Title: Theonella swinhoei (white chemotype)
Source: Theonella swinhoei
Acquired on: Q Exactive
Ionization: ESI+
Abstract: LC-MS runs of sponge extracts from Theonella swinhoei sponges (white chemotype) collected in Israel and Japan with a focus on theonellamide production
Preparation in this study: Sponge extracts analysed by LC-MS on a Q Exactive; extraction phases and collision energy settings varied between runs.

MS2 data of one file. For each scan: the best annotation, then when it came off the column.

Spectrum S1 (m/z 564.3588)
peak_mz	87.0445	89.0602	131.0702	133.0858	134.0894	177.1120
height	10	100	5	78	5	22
Neutral formula C24H50O13 ([M+NH4]+); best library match dodecaethylene glycol, SMILES OCCOCCOCCOCCOCCOCCOCCOCCOCCOCCOCCOCCO. (Organooxygen compounds). Retention time: 7.6 min.
Annotated peaks: m/z 87.0445 C4H7O2+ | m/z 89.0602 C4H9O2+ | m/z 131.0702 C6H11O3+ | m/z 133.0858 C6H13O3+ | m/z 177.1120 C8H17O4+

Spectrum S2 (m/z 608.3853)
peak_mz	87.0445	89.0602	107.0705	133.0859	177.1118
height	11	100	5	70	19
C26H54O14, [M+NH4]+: HO-PEG13-OH or an isomer (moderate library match). OCCOCCOCCOCCOCCOCCOCCOCCOCCOCCOCCOCCOCCO. Retention time: 7.8 min.
Annotated peaks: m/z 87.0445 C4H7O2+ | m/z 89.0602 C4H9O2+ | m/z 133.0859 C6H13O3+ | m/z 177.1118 C8H17O4+

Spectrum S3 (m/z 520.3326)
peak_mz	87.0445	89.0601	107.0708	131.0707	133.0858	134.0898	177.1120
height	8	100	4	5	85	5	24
Level 2: undecaethylene glycol | C22H46O12 | [M+NH4]+ | C(O)COCCOCCOCCOCCOCCOCCOCCOCCOCCOCCO. (Organic oxygen compounds > Organooxygen compounds). Retention time: 7.5 min.
Annotated peaks: m/z 87.0445 C4H7O2+ | m/z 89.0601 C4H9O2+ | m/z 131.0707 C6H11O3+ | m/z 133.0858 C6H13O3+ | m/z 177.1120 C8H17O4+

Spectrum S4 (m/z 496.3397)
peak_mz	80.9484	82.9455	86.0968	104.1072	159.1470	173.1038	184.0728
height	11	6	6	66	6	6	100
Level 3: LPC 16:0 | C24H50NO7P | [M+H]+. Retention time: 8.5 min.
Annotated peaks: m/z 86.0968 C5H12N+ | m/z 104.1072 C5H14NO+ | m/z 184.0728 C9H12O4+•

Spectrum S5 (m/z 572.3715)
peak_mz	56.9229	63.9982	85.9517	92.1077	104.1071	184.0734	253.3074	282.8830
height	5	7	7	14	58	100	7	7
Level 3: LPC 22:4 | C30H54NO7P | [M+H]+. Retention time: 9.1 min.
Annotated peaks: m/z 104.1071 C5H14NO+ | m/z 184.0734 C5H15NO4P+
